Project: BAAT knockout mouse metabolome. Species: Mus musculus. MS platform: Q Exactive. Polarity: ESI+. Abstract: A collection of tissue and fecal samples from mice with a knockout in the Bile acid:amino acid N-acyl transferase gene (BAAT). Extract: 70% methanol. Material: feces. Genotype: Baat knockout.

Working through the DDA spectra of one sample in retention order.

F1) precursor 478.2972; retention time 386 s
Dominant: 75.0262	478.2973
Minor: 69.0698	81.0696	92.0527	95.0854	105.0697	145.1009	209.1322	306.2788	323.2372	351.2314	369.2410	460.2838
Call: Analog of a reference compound (CSCCNC1CCC2(C)C(C1)CC(O)C1C2CC(O)C2(C)C(C(C)CCC(=O)O)CCC12); mass difference -4.0313, -H4. Formula C27H43NO4S, [M+H]+. The formula is firmer than the structure.

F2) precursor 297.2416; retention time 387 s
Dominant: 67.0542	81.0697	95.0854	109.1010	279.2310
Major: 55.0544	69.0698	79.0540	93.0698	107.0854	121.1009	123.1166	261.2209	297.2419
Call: Ion formula C18H33O3+; adduct and structure open. (p = 1.00)

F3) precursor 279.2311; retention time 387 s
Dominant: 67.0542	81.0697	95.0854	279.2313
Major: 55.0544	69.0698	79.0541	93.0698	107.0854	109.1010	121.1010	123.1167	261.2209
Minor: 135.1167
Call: Ion formula C18H31O2+; adduct and structure open. Likely class: Fatty Acyls. (p = 1.00)

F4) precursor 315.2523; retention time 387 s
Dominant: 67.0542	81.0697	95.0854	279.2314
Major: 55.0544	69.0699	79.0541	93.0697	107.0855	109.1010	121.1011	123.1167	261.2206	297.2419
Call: Ion formula C18H35O4+; adduct and structure open. Likely class: Fatty Acyls. (p = 1.00)

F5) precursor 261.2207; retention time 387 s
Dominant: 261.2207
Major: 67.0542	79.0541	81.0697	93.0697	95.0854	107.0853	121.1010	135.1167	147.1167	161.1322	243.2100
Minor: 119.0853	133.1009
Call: Ion formula C18H29O+; adduct and structure open. (p = 1.00)

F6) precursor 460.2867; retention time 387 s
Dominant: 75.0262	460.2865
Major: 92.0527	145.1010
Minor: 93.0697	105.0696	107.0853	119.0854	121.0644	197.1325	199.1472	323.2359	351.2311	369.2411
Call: Ion formula C27H42NO3S+; adduct and structure open. Another ion of the same compound would help confirm this. (p = 0.97)

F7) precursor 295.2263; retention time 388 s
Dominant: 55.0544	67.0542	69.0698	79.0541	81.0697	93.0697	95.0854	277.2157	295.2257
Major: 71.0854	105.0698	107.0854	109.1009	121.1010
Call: Ion formula C18H31O3+; adduct and structure open. (p = 1.00)

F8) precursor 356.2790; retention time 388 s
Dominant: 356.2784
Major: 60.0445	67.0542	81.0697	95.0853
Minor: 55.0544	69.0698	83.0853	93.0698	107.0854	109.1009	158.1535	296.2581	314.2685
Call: Ion formula C20H38NO4+; adduct and structure open. (p = 1.00)
